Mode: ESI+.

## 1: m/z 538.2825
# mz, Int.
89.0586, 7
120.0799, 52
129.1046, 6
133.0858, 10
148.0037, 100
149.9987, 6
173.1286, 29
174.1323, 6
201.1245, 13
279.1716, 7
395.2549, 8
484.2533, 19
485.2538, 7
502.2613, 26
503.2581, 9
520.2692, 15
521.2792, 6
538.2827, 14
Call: Ion C26H45NNaO7S+, likely [M+Na]+ of C26H45NO7S; structure open. Class: Steroids and steroid derivatives. (p = 0.94). tR 4.0 min.
Ranked candidates for C26H45NO7S [M+Na]+: CC(CCC(=O)NCCS(=O)(=O)O)C1CCC2C3(O)CCC4CC(O)CCC4(C)C3CC(O)C12C, p=0.07 | CC(CCC(=O)NCCS(=O)(=O)O)C1CCC2C3CC(O)C4CC(O)CCC4(C)C3CC(O)C12C, p=0.05 | CC(CCC(=O)NCCS(=O)(=O)O)C1CCC2C3C(O)CC4CC(O)CCC4(C)C3(O)CCC12C, p=0.04 | CC(CCC(=O)NCCS(=O)(=O)O)C1CCC2(O)C3C(O)CC4CC(O)CCC4(C)C3CCC12C, p=0.04 | not listed, p=0.80
Fragment ions: 538.2827: C26H45NNaO7S+ precursor | 520.2692: C26H43NNaO6S+ (loss of H2O) | 201.1245: C12H18NaO+ | 149.9987: C5H5NNaOS+

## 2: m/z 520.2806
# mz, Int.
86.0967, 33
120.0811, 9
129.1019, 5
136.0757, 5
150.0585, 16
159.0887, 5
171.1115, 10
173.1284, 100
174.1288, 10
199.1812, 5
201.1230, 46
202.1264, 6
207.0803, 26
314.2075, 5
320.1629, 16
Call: Ion C22H42N5O7S+, likely [M+H]+ of C22H41N5O7S; structure open. Class: Polypeptides. (p = 0.93). tR 3.4 min.
Fragment ions: 320.1629: C13H26N3O4S+ | 314.2075: C15H28N3O4+ | 201.1230: C9H17N2O3+ | 199.1812: C11H23N2O+ | 173.1284: C8H17N2O2+ | 150.0585: C5H12NO2S+ | 136.0757: C8H10NO+ | 129.1019: C6H13N2O+ | 86.0967: C5H12N+

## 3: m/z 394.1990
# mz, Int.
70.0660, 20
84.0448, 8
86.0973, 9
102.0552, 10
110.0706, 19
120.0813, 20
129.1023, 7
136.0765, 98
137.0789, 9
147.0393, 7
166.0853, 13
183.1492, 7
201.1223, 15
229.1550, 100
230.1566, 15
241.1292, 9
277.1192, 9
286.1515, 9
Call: Ion C19H28N3O6+, likely [M+H]+ of C19H27N3O6; structure open. (p = 0.92). tR 2.9 min.
Fragment ions: 277.1192: C14H17N2O4+ (loss of C5H11NO2) | 229.1550: C11H21N2O3+ (loss of C8H7NO3) | 183.1492: C10H19N2O+ | 166.0853: C9H12NO2+ | 147.0393: C4H7N2O4+ | 136.0765: C8H10NO+ | 129.1023: C6H13N2O+ | 110.0706: C5H8N3+ | 102.0552: C4H8NO2+ | 86.0973: C5H12N+ | 84.0448: C4H6NO+ | 70.0660: C4H8N+

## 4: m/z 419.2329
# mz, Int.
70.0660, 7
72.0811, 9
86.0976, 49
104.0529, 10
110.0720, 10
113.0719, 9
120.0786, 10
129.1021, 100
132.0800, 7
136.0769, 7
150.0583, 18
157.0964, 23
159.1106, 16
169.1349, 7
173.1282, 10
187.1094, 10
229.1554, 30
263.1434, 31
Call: Ion C18H35N4O5S+, likely [M+H]+ of C18H34N4O5S; structure open. (p = 0.91). tR 3.1 min.
Fragment ions: 229.1554: C11H21N2O3+ (loss of C7H14N2O2S) | 173.1282: C8H17N2O2+ | 157.0964: C7H13N2O2+ | 150.0583: C5H12NO2S+ | 132.0800: C9H10N+ | 129.1021: C6H13N2O+ | 110.0720: C5H8N3+ | 104.0529: C4H10NS+ | 72.0811: C4H10N+ | 70.0660: C4H8N+

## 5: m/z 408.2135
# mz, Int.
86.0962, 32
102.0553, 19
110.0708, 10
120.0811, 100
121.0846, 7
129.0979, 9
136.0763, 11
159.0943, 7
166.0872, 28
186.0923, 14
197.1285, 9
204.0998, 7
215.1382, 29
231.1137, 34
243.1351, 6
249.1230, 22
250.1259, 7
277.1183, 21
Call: Ion C20H30N3O6+, likely [M+H]+ of C20H29N3O6; structure open. Class: Polypeptides. (p = 0.97). tR 3.3 min.
Ranked candidates for C20H29N3O6 [M+H]+: Glu-Phe-Leu, CC(C)CC(NC(=O)C(Cc1ccccc1)NC(=O)C(N)CCC(=O)O)C(=O)O, p=0.46 | Glu-Phe-Ile, CCC(C)C(NC(=O)C(Cc1ccccc1)NC(=O)C(N)CCC(=O)O)C(=O)O, p=0.13 | not listed, p=0.41
Fragment ions: 277.1183: C14H17N2O4+ (loss of C6H13NO2) | 249.1230: C13H17N2O3+ (loss of C7H13NO3) | 231.1137: C13H15N2O2+ (loss of C7H15NO4) | 215.1382: C10H19N2O3+ (loss of C10H11NO3) | 197.1285: C10H17N2O2+ | 166.0872: C9H12NO2+ | 136.0763: C8H10NO+ | 110.0708: C5H8N3+ | 102.0553: C4H8NO2+ | 86.0962: C5H12N+

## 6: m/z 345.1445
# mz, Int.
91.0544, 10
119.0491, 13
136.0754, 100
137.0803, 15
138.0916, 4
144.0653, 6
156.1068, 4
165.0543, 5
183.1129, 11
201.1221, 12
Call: Level 3: C18H20N2O5 | [M+H]+ | Tyr-Tyr or isomer | NC(Cc1ccc(O)cc1)C(=O)NC(Cc1ccc(O)cc1)C(=O)O. Compound class: Carboxylic acids and derivatives. tR 1.0 min.
Fragment ions: 165.0543: C9H9O3+ (loss of C9H12N2O2) | 136.0754: C8H10NO+ | 119.0491: C8H7O+ | 91.0544: C7H7+

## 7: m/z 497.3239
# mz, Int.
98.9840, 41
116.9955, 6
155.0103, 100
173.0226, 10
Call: [M+H]+ of LPG O-18:1, C24H49O8P. (p = 0.91). tR 7.6 min.
Fragment ions: 155.0103: C3H8O5P+ | 98.9840: H4O4P+

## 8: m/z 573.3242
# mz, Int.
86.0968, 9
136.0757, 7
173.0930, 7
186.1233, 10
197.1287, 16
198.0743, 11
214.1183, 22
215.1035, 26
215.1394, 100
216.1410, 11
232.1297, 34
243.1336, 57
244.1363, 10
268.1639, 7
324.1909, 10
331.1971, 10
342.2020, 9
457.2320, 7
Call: Ion C25H45N6O9+, likely [M+H]+ of C25H44N6O9; structure open. (p = 0.96). tR 3.1 min.
Fragment ions: 342.2020: C16H28N3O5+ | 331.1971: C14H27N4O5+ | 324.1909: C16H26N3O4+ | 243.1336: C11H19N2O4+ | 232.1297: C9H18N3O4+ | 215.1394: C10H19N2O3+ | 214.1183: C9H16N3O3+ | 197.1287: C10H17N2O2+ | 186.1233: C8H16N3O2+ | 173.0930: C7H13N2O3+ | 136.0757: C8H10NO+ | 86.0968: C5H12N+

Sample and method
Organism: Mus musculus
Mass spectrometer: impact
Preparation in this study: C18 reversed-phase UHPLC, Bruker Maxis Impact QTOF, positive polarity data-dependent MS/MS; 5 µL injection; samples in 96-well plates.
Method: C18 RP-UHPLC, Bruker Maxis Impact, positive mode LC-MS/MS
Tags: GNPS, Metabolomics, mus musculus
